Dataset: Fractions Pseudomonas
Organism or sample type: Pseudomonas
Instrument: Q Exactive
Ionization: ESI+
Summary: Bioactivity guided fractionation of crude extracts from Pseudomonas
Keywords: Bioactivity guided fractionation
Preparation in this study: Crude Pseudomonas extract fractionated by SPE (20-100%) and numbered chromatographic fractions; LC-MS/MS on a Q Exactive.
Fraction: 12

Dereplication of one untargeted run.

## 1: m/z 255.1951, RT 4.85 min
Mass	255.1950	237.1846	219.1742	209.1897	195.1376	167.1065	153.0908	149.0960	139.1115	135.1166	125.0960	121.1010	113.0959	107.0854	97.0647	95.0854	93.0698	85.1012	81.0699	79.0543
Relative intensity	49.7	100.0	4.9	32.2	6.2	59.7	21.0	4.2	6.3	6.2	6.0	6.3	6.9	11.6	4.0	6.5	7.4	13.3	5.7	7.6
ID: C15H27O3+; most likely C15H26O3 as [M+H]+. No structure assigned. Confidence 0.89.
Peak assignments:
  255.1950 C15H27O3+ precursor
  237.1846 C15H25O2+ (H2O lost)
  219.1742 C15H23O+ (2 H2O lost)
  209.1897 C14H25O+ (CH2O2 lost)
  195.1376 C12H19O2+ (C3H8O lost)
  167.1065 C10H15O2+ (C5H12O lost)
  153.0908 C9H13O2+
  139.1115 C9H15O+
  135.1166 C10H15+
  125.0960 C8H13O+
  121.1010 C9H13+
  113.0959 C7H13O+
  107.0854 C8H11+
  97.0647 C6H9O+
  95.0854 C7H11+
  93.0698 C7H9+
  85.1012 C6H13+
  81.0699 C6H9+
  79.0543 C6H7+

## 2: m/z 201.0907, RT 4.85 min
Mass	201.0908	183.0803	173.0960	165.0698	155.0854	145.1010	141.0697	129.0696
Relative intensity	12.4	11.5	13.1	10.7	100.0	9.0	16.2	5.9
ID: Composition C13H13O2+; not identified further. Confidence 1.00.
Peak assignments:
  201.0908 C13H13O2+ precursor
  183.0803 C13H11O+ (H2O lost)
  173.0960 C12H13O+ (CO lost)
  165.0698 C13H9+ (2 H2O lost)
  155.0854 C12H11+ (CH2O2 lost)
  145.1010 C11H13+ (C2O2 lost)
  141.0697 C11H9+ (C2H4O2 lost)
  129.0696 C10H9+ (C3H4O2 lost)

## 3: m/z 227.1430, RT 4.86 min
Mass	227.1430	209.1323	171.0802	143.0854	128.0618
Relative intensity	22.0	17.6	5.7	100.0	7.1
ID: Composition C16H19O+; not identified further. Confidence 1.00.
Peak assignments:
  227.1430 C16H19O+ precursor
  209.1323 C16H17+ (H2O lost)
  171.0802 C12H11O+ (C4H8 lost)
  143.0854 C11H11+ (C5H8O lost)

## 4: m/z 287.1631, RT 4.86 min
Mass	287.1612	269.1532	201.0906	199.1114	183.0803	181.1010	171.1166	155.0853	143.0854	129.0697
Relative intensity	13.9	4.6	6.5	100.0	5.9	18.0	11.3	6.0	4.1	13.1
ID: Best ion formula, uncertain: C18H23O3+. Confidence 0.83.
Peak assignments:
  287.1612 C18H23O3+ precursor
  269.1532 C18H21O2+ (H2O lost)
  201.0906 C13H13O2+ (C5H10O lost)
  199.1114 C14H15O+ (C4H8O2 lost)
  183.0803 C13H11O+
  181.1010 C14H13+
  171.1166 C13H15+
  155.0853 C12H11+
  143.0854 C11H11+
  129.0697 C10H9+

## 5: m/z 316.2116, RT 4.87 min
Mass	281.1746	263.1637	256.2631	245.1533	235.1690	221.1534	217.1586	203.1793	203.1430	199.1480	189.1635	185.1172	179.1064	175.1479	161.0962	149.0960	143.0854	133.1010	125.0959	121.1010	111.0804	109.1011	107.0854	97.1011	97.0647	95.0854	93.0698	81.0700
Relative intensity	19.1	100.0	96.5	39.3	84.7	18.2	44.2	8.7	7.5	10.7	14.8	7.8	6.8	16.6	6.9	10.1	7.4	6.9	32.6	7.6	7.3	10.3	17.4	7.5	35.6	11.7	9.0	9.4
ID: C16H30NO5+; most likely C16H26O5 as [M+NH4]+. No structure assigned. Confidence 0.99.
Peak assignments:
  281.1746 C16H25O4+ (H2O + NH3 lost)
  263.1637 C16H23O3+ (2 H2O + NH3 lost)
  245.1533 C16H21O2+ (H9NO3 lost)
  235.1690 C15H23O2+ (CH7NO3 lost)
  221.1534 C14H21O2+ (C2H9NO3 lost)
  217.1586 C15H21O+ (CH9NO4 lost)
  203.1793 C15H23+
  203.1430 C14H19O+
  199.1480 C15H19+
  189.1635 C14H21+
  185.1172 C10H17O3+
  175.1479 C13H19+
  161.0962 C11H13O+
  149.0960 C10H13O+
  143.0854 C11H11+
  133.1010 C10H13+
  125.0959 C8H13O+
  121.1010 C9H13+
  111.0804 C7H11O+
  109.1011 C8H13+
  107.0854 C8H11+
  97.1011 C7H13+
  97.0647 C6H9O+
  95.0854 C7H11+
  93.0698 C7H9+
  81.0700 C6H9+

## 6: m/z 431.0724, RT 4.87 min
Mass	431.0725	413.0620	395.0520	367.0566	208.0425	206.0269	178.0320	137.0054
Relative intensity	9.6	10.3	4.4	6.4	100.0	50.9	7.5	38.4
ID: C20H19N2O5S2+; most likely C20H18N2O5S2 as [M+H]+. No structure assigned. Confidence 0.91.
Peak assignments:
  431.0725 C20H19N2O5S2+ precursor
  413.0620 C20H17N2O4S2+ (H2O lost)
  395.0520 C20H15N2O3S2+ (2 H2O lost)
  367.0566 C19H15N2O2S2+ (CH2O2 + H2O lost)
  208.0425 C10H10NO2S+
  206.0269 C10H8NO2S+
  178.0320 C9H8NOS+
  137.0054 C7H5OS+

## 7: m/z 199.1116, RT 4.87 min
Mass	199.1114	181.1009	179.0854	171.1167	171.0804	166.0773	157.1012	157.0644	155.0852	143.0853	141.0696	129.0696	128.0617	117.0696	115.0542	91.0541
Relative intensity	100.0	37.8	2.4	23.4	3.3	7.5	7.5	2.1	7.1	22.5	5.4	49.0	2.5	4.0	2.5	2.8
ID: Composition C14H15O+; not identified further. Confidence 1.00. Possibly an in-source product of 4.
Peak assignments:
  199.1114 C14H15O+ precursor
  181.1009 C14H13+ (H2O lost)
  171.1167 C13H15+ (CO lost)
  171.0804 C12H11O+ (C2H4 lost)
  166.0773 C13H10+•
  157.1012 C12H13+ (C2H2O lost)
  157.0644 C11H9O+ (C3H6 lost)
  155.0852 C12H11+ (C2H4O lost)
  143.0853 C11H11+ (C3H4O lost)
  141.0696 C11H9+ (C3H6O lost)
  129.0696 C10H9+ (C4H6O lost)
  117.0696 C9H9+ (C5H6O lost)
  115.0542 C9H7+ (C5H8O lost)
  91.0541 C7H7+

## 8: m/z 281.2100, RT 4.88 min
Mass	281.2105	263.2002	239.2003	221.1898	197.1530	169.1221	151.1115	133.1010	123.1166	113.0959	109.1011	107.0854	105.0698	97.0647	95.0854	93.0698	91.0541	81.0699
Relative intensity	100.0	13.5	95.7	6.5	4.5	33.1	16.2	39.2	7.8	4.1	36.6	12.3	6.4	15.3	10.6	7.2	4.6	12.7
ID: Composition C17H29O3+; not identified further. Confidence 0.99.
Peak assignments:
  281.2105 C17H29O3+ precursor
  263.2002 C17H27O2+ (H2O lost)
  239.2003 C15H27O2+ (C2H2O lost)
  221.1898 C15H25O+ (C2H4O2 lost)
  197.1530 C12H21O2+ (C5H8O lost)
  169.1221 C10H17O2+
  151.1115 C10H15O+
  133.1010 C10H13+
  123.1166 C9H15+
  113.0959 C7H13O+
  109.1011 C8H13+
  107.0854 C8H11+
  105.0698 C8H9+
  97.0647 C6H9O+
  95.0854 C7H11+
  93.0698 C7H9+
  91.0541 C7H7+
  81.0699 C6H9+

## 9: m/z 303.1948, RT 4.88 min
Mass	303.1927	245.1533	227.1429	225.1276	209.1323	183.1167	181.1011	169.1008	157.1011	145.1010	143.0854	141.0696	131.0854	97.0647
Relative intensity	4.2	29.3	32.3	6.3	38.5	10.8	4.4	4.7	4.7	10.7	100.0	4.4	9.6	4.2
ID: Composition C19H27O3+; not identified further. Confidence 0.99.
Peak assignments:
  303.1927 C19H27O3+ precursor
  245.1533 C16H21O2+ (C3H6O lost)
  227.1429 C16H19O+ (C3H8O2 lost)
  225.1276 C16H17O+ (C3H10O2 lost)
  209.1323 C16H17+ (C3H10O3 lost)
  183.1167 C14H15+
  169.1008 C13H13+
  157.1011 C12H13+
  145.1010 C11H13+
  143.0854 C11H11+
  141.0696 C11H9+
  131.0854 C10H11+
  97.0647 C6H9O+

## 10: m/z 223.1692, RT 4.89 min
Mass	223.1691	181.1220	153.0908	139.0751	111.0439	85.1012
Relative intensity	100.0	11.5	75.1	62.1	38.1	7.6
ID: C14H23O2+; most likely C14H22O2 as [M+H]+. No structure assigned. Confidence 0.79.
Peak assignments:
  223.1691 C14H23O2+ precursor
  181.1220 C11H17O2+ (C3H6 lost)
  153.0908 C9H13O2+ (C5H10 lost)
  139.0751 C8H11O2+ (C6H12 lost)
  111.0439 C6H7O2+
  85.1012 C6H13+

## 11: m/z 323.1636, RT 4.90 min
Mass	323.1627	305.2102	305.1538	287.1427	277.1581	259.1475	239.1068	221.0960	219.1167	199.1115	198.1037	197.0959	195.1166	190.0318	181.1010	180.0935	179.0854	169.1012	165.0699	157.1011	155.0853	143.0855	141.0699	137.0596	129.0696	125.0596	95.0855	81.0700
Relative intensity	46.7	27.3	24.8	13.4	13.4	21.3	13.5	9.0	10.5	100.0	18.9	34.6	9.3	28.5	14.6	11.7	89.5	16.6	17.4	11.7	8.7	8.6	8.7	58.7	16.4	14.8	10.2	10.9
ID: Best ion formula, uncertain: C21H23O3+. Confidence 0.89.
Peak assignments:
  323.1627 C21H23O3+ precursor
  305.1538 C21H21O2+ (H2O lost)
  287.1427 C21H19O+ (2 H2O lost)
  277.1581 C20H21O+ (CH2O2 lost)
  259.1475 C20H19+ (CH2O2 + H2O lost)
  239.1068 C16H15O2+ (C5H8O lost)
  221.0960 C16H13O+
  219.1167 C17H15+
  199.1115 C14H15O+
  198.1037 C14H14O+•
  197.0959 C14H13O+
  195.1166 C15H15+
  181.1010 C14H13+
  180.0935 C14H12+•
  179.0854 C14H11+
  169.1012 C13H13+
  165.0699 C13H9+
  157.1011 C12H13+
  155.0853 C12H11+
  143.0855 C11H11+
  141.0699 C11H9+
  137.0596 C8H9O2+
  129.0696 C10H9+
  125.0596 C7H9O2+
  95.0855 C7H11+
  81.0700 C6H9+

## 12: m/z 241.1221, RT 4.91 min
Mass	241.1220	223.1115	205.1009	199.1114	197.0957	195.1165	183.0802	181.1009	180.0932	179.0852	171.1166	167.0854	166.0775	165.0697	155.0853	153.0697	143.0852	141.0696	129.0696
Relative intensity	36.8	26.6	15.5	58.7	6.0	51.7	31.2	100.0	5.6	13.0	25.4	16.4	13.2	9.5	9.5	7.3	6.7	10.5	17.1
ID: Composition C16H17O2+; not identified further. Confidence 1.00.
Peak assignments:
  241.1220 C16H17O2+ precursor
  223.1115 C16H15O+ (H2O lost)
  205.1009 C16H13+ (2 H2O lost)
  199.1114 C14H15O+ (C2H2O lost)
  197.0957 C14H13O+ (C2H4O lost)
  195.1165 C15H15+ (CH2O2 lost)
  183.0802 C13H11O+ (C3H6O lost)
  181.1009 C14H13+ (C2H4O2 lost)
  179.0852 C14H11+ (C2H6O2 lost)
  171.1166 C13H15+ (C3H2O2 lost)
  167.0854 C13H11+ (C3H6O2 lost)
  166.0775 C13H10+•
  165.0697 C13H9+ (C3H8O2 lost)
  155.0853 C12H11+ (C4H6O2 lost)
  153.0697 C12H9+ (C4H8O2 lost)
  143.0852 C11H11+ (C5H6O2 lost)
  141.0696 C11H9+
  129.0696 C10H9+

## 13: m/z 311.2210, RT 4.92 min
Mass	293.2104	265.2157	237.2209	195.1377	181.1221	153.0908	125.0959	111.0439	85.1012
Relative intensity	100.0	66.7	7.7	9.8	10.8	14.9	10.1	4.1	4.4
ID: Composition C18H31O4+; not identified further. Confidence 1.00.
Peak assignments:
  293.2104 C18H29O3+ (H2O lost)
  265.2157 C17H29O2+ (CH2O2 lost)
  237.2209 C16H29O+ (C2H2O3 lost)
  195.1377 C12H19O2+
  181.1221 C11H17O2+
  153.0908 C9H13O2+
  125.0959 C8H13O+
  111.0439 C6H7O2+
  85.1012 C6H13+

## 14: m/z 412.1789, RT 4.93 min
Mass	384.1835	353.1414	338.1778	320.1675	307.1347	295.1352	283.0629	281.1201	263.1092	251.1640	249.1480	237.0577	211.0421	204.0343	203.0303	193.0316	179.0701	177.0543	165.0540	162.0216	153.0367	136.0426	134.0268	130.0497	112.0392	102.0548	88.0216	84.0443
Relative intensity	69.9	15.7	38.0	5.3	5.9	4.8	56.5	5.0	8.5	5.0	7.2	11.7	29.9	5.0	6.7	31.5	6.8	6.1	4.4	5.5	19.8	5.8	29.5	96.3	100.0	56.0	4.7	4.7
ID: Composition C20H30NO6S+; not identified further. Confidence 0.99.
Peak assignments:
  384.1835 C19H30NO5S+ (CO lost)
  353.1414 C18H25O5S+ (C2H5NO lost)
  338.1778 C18H28NO3S+ (C2H2O3 lost)
  320.1675 C18H26NO2S+ (C2H4O4 lost)
  307.1347 C17H23O3S+
  295.1352 C16H23O3S+
  283.0629 C13H15O5S+
  281.1201 C15H21O3S+
  263.1092 C15H19O2S+
  251.1640 C15H23O3+
  249.1480 C15H21O3+
  237.0577 C12H13O3S+
  211.0421 C10H11O3S+
  193.0316 C10H9O2S+
  179.0701 C10H11O3+
  177.0543 C10H9O3+
  165.0540 C9H9O3+
  162.0216 C5H8NO3S+
  153.0367 C8H9OS+
  136.0426 C4H10NO2S+
  134.0268 C4H8NO2S+
  130.0497 C5H8NO3+
  112.0392 C5H6NO2+
  102.0548 C4H8NO2+
  88.0216 C3H6NS+
  84.0443 C4H6NO+

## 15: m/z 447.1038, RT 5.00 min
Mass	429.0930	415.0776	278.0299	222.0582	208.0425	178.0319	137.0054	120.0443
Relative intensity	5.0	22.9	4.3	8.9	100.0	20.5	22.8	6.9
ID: C21H23N2O5S2+; most likely C21H22N2O5S2 as [M+H]+. No structure assigned. Confidence 0.99.
Peak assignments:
  429.0930 C21H21N2O4S2+ (H2O lost)
  415.0776 C20H19N2O4S2+ (CH4O lost)
  278.0299 C13H12NO2S2+
  222.0582 C11H12NO2S+
  208.0425 C10H10NO2S+
  178.0319 C9H8NOS+
  137.0054 C7H5OS+
  120.0443 C7H6NO+

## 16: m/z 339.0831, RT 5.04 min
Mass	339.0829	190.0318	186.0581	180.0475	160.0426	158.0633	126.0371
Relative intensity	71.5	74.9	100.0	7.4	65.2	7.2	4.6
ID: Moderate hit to Pyochelin Methyl Ester, N1(C)C(C(=O)OC)CSC1C1CSC(c2ccccc2O)=N1; C15H18N2O3S2 as [M+H]+. The formula is firmer than the structure.
Peak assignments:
  339.0829 C15H19N2O3S2+ precursor
  190.0318 C10H8NOS+
  186.0581 C8H12NO2S+
  180.0475 C9H10NOS+
  160.0426 C6H10NO2S+
  158.0633 C7H12NOS+
  126.0371 C6H8NS+

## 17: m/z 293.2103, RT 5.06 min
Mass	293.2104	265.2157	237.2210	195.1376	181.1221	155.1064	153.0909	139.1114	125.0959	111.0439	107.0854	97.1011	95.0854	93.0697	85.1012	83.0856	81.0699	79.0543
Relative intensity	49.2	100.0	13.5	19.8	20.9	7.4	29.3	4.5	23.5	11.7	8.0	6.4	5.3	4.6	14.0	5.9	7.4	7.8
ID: Composition C18H29O3+; not identified further. Confidence 0.97.
Peak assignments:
  293.2104 C18H29O3+ precursor
  265.2157 C17H29O2+ (CO lost)
  237.2210 C16H29O+ (C2O2 lost)
  195.1376 C12H19O2+ (C6H10O lost)
  181.1221 C11H17O2+
  155.1064 C9H15O2+
  153.0909 C9H13O2+
  139.1114 C9H15O+
  125.0959 C8H13O+
  111.0439 C6H7O2+
  107.0854 C8H11+
  97.1011 C7H13+
  95.0854 C7H11+
  93.0697 C7H9+
  85.1012 C6H13+
  83.0856 C6H11+
  81.0699 C6H9+
  79.0543 C6H7+

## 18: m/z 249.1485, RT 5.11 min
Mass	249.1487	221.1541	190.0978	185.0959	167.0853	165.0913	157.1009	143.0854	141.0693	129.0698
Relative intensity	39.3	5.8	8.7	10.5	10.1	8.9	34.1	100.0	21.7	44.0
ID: Composition C15H21O3+; not identified further. Confidence 0.99.
Peak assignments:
  249.1487 C15H21O3+ precursor
  221.1541 C14H21O2+ (CO lost)
  185.0959 C13H13O+ (C2H8O2 lost)
  167.0853 C13H11+ (C2H10O3 lost)
  165.0913 C10H13O2+ (C5H8O lost)
  157.1009 C12H13+ (C3H8O3 lost)
  143.0854 C11H11+
  129.0698 C10H9+

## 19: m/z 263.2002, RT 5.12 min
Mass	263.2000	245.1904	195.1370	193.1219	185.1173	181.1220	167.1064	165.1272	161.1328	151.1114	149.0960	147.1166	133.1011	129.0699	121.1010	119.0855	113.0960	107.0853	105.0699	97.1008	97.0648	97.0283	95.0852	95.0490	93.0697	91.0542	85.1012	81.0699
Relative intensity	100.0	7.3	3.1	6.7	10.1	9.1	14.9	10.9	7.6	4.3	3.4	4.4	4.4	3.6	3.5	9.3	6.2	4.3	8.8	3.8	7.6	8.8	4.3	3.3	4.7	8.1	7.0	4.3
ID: Composition C17H27O2+; not identified further. Confidence 0.99.
Peak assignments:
  263.2000 C17H27O2+ precursor
  245.1904 C17H25O+ (H2O lost)
  195.1370 C12H19O2+ (C5H8 lost)
  193.1219 C12H17O2+ (C5H10 lost)
  181.1220 C11H17O2+ (C6H10 lost)
  167.1064 C10H15O2+ (C7H12 lost)
  165.1272 C11H17O+ (C6H10O lost)
  161.1328 C12H17+
  151.1114 C10H15O+
  149.0960 C10H13O+
  147.1166 C11H15+
  133.1011 C10H13+
  129.0699 C10H9+
  121.1010 C9H13+
  119.0855 C9H11+
  113.0960 C7H13O+
  107.0853 C8H11+
  105.0699 C8H9+
  97.1008 C7H13+
  97.0648 C6H9O+
  97.0283 C5H5O2+
  95.0852 C7H11+
  95.0490 C6H7O+
  93.0697 C7H9+
  91.0542 C7H7+
  85.1012 C6H13+
  81.0699 C6H9+

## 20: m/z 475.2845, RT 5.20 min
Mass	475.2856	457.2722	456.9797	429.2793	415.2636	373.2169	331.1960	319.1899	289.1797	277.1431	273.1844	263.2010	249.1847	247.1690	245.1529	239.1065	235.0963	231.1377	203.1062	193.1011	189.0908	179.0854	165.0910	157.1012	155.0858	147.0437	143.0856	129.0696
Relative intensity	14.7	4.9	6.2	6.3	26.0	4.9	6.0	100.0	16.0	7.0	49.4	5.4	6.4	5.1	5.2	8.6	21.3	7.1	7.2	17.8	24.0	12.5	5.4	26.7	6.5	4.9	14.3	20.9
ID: Best ion formula, uncertain: C31H39O4+. This ion alone may not settle the call. Confidence 0.82.
Peak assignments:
  475.2856 C31H39O4+ precursor
  457.2722 C31H37O3+ (H2O lost)
  429.2793 C30H37O2+ (CH2O2 lost)
  415.2636 C29H35O2+ (C2H4O2 lost)
  373.2169 C26H29O2+
  319.1899 C19H27O4+
  289.1797 C18H25O3+
  277.1431 C16H21O4+
  273.1844 C18H25O2+
  263.2010 C17H27O2+
  249.1847 C16H25O2+
  247.1690 C16H23O2+
  245.1529 C16H21O2+
  239.1065 C16H15O2+
  235.0963 C13H15O4+
  231.1377 C15H19O2+
  203.1062 C13H15O2+
  193.1011 C15H13+
  189.0908 C12H13O2+
  179.0854 C14H11+
  165.0910 C10H13O2+
  157.1012 C12H13+
  155.0858 C12H11+
  147.0437 C9H7O2+
  143.0856 C11H11+
  129.0696 C10H9+
